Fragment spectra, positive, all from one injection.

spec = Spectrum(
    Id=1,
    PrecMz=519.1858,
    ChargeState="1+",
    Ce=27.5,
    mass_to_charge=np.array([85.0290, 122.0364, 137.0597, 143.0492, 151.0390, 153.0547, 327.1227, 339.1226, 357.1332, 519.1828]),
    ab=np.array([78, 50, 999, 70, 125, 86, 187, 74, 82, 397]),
    assignment=["C4H5O2+", "", "C8H9O2+", "C10H7O+", "C8H7O3+", "C8H9O3+", "C19H19O5+ (loss of C7H12O6)", "C20H19O5+ (loss of C6H12O6)", "C20H21O6+ (loss of C6H10O5)", "precursor"]
)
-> The ion is C26H31O11+.

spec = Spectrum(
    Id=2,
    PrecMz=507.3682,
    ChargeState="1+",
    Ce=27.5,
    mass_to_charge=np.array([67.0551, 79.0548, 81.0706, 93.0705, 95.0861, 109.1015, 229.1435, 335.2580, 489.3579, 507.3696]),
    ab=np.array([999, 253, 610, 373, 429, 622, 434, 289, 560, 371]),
    assignment=["C5H7+", "C6H7+", "C6H9+", "C7H9+", "C7H11+", "C8H13+", "C12H21O4+", "C21H35O3+ (loss of C9H16O3)", "C30H49O5+ (loss of H2O)", "precursor"]
)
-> The ion is C30H51O6+.

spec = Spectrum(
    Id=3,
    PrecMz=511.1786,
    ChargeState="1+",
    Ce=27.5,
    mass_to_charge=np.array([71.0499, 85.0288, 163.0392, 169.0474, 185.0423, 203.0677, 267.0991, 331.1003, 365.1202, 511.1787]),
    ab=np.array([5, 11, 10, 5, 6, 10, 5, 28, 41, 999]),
    assignment=["C4H7O+", "C4H5O2+", "C9H7O3+", "C6H10NaO4+", "C6H10NaO5+", "C10H12NaO3+", "C15H16NaO3+", "C12H20NaO9+ (loss of C10H12O3)", "C16H22NaO8+ (loss of C6H10O4)", "precursor"]
)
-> C22H32NaO12+; most likely C22H32O12 as [M+Na]+. No structure assigned. Likely class: Organooxygen compounds.
Structure candidates for C22H32O12 [M+Na]+, most likely first: C=CCc1cc(OC)c(O)c(OC2OC(COC3OC(C)C(O)C(O)C3O)C(O)C(O)C2O)c1, p=0.14; not listed, p=0.86

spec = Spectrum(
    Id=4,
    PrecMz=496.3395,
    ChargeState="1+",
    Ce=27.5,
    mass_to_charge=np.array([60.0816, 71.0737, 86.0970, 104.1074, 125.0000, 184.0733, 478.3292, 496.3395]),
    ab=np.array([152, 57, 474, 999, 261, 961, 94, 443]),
    assignment=["C3H10N+", "", "C5H12N+", "C5H14NO+", "C2H6O4P+", "C5H15NO4P+", "C24H49NO6P+ (loss of H2O)", "precursor"]
)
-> Level 3: LPC 16:0 | C24H50NO7P | [M+H]+.

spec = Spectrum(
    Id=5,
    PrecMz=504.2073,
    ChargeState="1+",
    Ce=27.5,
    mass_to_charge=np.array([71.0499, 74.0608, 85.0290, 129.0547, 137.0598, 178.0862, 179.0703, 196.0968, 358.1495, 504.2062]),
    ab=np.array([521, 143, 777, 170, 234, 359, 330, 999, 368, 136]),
    assignment=["C4H7O+", "C3H8NO+", "C4H5O2+", "C6H9O3+", "C8H9O2+", "C10H12NO2+", "C10H11O3+", "C10H14NO3+", "C16H24NO8+ (loss of C6H10O4)", "precursor"]
)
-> The ion is C22H34NO12+.

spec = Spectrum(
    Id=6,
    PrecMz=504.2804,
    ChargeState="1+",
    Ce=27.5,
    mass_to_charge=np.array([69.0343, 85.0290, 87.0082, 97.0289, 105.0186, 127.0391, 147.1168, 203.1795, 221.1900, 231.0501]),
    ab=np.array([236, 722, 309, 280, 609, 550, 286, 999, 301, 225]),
    assignment=["C4H5O+", "C4H5O2+", "C3H3O3+", "C5H5O2+", "C3H5O4+", "C6H7O3+", "C11H15+", "C15H23+", "C15H25O+", "C9H11O7+"]
)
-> C24H42NO10+; most likely C24H38O10 as [M+NH4]+. No structure assigned. Likely class: Prenol lipids.

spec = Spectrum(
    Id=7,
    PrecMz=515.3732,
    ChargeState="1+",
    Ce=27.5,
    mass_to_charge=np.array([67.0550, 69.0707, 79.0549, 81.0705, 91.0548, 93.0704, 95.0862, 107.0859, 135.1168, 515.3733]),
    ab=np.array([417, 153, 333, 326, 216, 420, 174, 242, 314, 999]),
    assignment=["C5H7+", "C5H9+", "C6H7+", "C6H9+", "C7H7+", "C7H9+", "C7H11+", "C8H11+", "C10H15+", "precursor"]
)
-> The ion is C32H51O5+.

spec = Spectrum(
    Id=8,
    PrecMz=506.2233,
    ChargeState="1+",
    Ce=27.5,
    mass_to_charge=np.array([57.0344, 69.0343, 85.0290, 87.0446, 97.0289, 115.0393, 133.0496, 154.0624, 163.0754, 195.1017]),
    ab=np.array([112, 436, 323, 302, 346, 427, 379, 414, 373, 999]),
    assignment=["C3H5O+", "C4H5O+", "C4H5O2+", "C4H7O2+", "C5H5O2+", "C5H7O3+", "C5H9O4+", "C8H10O3+•", "C10H11O2+", "C11H15O3+"]
)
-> C22H36NO12+; most likely C22H32O12 as [M+NH4]+. No structure assigned. Likely class: Organooxygen compounds.
Structure candidates for C22H32O12 [M+NH4]+, most likely first: C=CCc1cc(OC)c(OC2OC(COC3OCC(O)(CO)C3O)C(O)C(O)C2O)c(OC)c1 (in silico), p=0.19; not listed, p=0.81

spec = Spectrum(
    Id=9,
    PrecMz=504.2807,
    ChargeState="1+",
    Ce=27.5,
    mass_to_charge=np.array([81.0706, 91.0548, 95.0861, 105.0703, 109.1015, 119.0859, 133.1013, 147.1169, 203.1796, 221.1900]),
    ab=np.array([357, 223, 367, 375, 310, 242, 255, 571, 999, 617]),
    assignment=["C6H9+", "C7H7+", "C7H11+", "C8H9+", "C8H13+", "C9H11+", "C10H13+", "C11H15+", "C15H23+", "C15H25O+"]
)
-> C24H42NO10+; most likely C24H38O10 as [M+NH4]+. No structure assigned.

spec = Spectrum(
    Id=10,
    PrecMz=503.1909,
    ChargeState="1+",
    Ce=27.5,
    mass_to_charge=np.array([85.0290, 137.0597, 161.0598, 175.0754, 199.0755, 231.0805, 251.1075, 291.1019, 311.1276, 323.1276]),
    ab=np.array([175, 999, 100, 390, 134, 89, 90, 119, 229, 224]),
    assignment=["C4H5O2+", "C8H9O2+", "C10H9O2+", "C11H11O2+", "C13H11O2+", "C17H11O+", "C17H15O2+", "C19H15O3+", "C19H19O4+ (loss of C7H12O6)", "C20H19O4+ (loss of C6H12O6)"]
)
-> The ion is C26H31O10+.

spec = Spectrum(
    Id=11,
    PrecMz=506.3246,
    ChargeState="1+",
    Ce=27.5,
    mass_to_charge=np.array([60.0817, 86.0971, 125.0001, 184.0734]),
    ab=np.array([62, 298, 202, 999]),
    assignment=["C3H10N+", "C5H12N+", "C2H6O4P+", "C5H15NO4P+"]
)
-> Level 3: LPC 17:2 | C25H48NO7P | [M+H]+.

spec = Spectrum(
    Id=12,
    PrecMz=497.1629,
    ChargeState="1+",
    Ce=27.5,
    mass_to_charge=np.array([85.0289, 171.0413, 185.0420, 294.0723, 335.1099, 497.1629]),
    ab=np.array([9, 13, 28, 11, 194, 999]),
    assignment=["", "C9H8NaO2+", "C6H10NaO5+", "", "C15H20NaO7+ (loss of C6H10O5)", "precursor"]
)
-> Neutral formula C21H30O12 ([M+Na]+); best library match 4-Allyl-o-phenylenebis(beta-D-glucopyranoside), SMILES C=CCc1ccc(OC2OC(CO)C(O)C(O)C2O)c(OC2OC(CO)C(O)C(O)C2O)c1. A positional isomer or stereoisomer could give the same spectrum. Belongs to Organic oxygen compounds / Organooxygen compounds.

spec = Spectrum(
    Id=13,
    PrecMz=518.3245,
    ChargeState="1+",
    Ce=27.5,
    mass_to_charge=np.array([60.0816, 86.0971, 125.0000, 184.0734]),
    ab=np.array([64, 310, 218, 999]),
    assignment=["C3H10N+", "C5H12N+", "C2H6O4P+", "C5H15NO4P+"]
)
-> Level 3: LPC 18:3 | C26H48NO7P | [M+H]+. The chain is known only by its carbons and double bonds.

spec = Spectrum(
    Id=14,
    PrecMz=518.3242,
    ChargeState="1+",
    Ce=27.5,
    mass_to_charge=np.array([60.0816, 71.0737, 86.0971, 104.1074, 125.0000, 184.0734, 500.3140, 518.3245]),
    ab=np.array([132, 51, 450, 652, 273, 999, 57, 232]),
    assignment=["C3H10N+", "", "C5H12N+", "C5H14NO+", "C2H6O4P+", "C5H15NO4P+", "C26H47NO6P+ (loss of H2O)", "precursor"]
)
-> [M+H]+ of LPC 18:3, C26H48NO7P (rule-based lipid annotation).

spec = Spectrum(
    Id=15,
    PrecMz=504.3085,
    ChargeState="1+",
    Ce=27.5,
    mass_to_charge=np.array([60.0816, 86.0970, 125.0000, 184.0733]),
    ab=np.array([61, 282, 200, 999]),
    assignment=["C3H10N+", "C5H12N+", "C2H6O4P+", "C5H15NO4P+"]
)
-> Level 3: LPC 17:3 | C25H46NO7P | [M+H]+.

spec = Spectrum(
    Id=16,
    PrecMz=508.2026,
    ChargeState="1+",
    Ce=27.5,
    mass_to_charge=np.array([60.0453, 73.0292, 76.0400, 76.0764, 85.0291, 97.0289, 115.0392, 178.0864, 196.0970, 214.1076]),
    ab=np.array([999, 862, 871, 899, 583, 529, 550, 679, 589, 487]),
    assignment=["C2H6NO+", "C3H5O2+", "C2H6NO2+", "C3H10NO+", "C4H5O2+", "C5H5O2+", "C5H7O3+", "C10H12NO2+", "C10H14NO3+", "C10H16NO4+"]
)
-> C21H34NO13+; most likely C21H33NO13 as [M+H]+. No structure assigned.

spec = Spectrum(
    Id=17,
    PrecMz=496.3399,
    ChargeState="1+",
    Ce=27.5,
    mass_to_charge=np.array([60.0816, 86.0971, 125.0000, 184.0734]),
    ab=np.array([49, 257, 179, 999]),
    assignment=["C3H10N+", "C5H12N+", "C2H6O4P+", "C5H15NO4P+"]
)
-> Level 3: LPC 16:0 | C24H50NO7P | [M+H]+.

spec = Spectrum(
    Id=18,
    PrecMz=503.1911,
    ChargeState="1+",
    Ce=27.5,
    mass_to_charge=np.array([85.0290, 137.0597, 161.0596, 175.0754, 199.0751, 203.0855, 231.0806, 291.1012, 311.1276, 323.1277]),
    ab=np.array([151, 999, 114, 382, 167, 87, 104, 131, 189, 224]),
    assignment=["C4H5O2+", "C8H9O2+", "C10H9O2+", "C11H11O2+", "C13H11O2+", "C16H11+", "C17H11O+", "C19H15O3+", "C19H19O4+ (loss of C7H12O6)", "C20H19O4+ (loss of C6H12O6)"]
)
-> The ion is C26H31O10+.

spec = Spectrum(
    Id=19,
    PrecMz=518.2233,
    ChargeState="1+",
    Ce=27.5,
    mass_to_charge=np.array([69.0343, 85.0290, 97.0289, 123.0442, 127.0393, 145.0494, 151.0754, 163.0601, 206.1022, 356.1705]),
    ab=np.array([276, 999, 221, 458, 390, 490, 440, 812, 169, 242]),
    assignment=["C4H5O+", "C4H5O2+", "C5H5O2+", "C7H7O2+", "C6H7O3+", "C6H9O4+", "C9H11O2+", "C6H11O5+", "C8H16NO5+", "C17H26NO7+ (loss of C6H10O5)"]
)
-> The ion is C23H36NO12+.

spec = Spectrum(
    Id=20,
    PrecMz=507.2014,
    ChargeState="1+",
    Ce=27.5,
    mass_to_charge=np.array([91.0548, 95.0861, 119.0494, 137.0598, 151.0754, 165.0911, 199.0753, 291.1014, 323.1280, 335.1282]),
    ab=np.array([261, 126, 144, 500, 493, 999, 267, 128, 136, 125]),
    assignment=["C7H7+", "C7H11+", "C8H7O+", "C8H9O2+", "C9H11O2+", "C10H13O2+", "C13H11O2+", "C19H15O3+", "C20H19O4+ (loss of C9H12O4)", "C21H19O4+ (loss of C8H12O4)"]
)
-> Best ion formula, uncertain: C29H31O8+.

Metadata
Organism listed for the study: Michelia maudiae
Instrument: Q Exactive
Dataset: Reference metabolome of Michelia maudiae, several tissues, redundant spectra removed
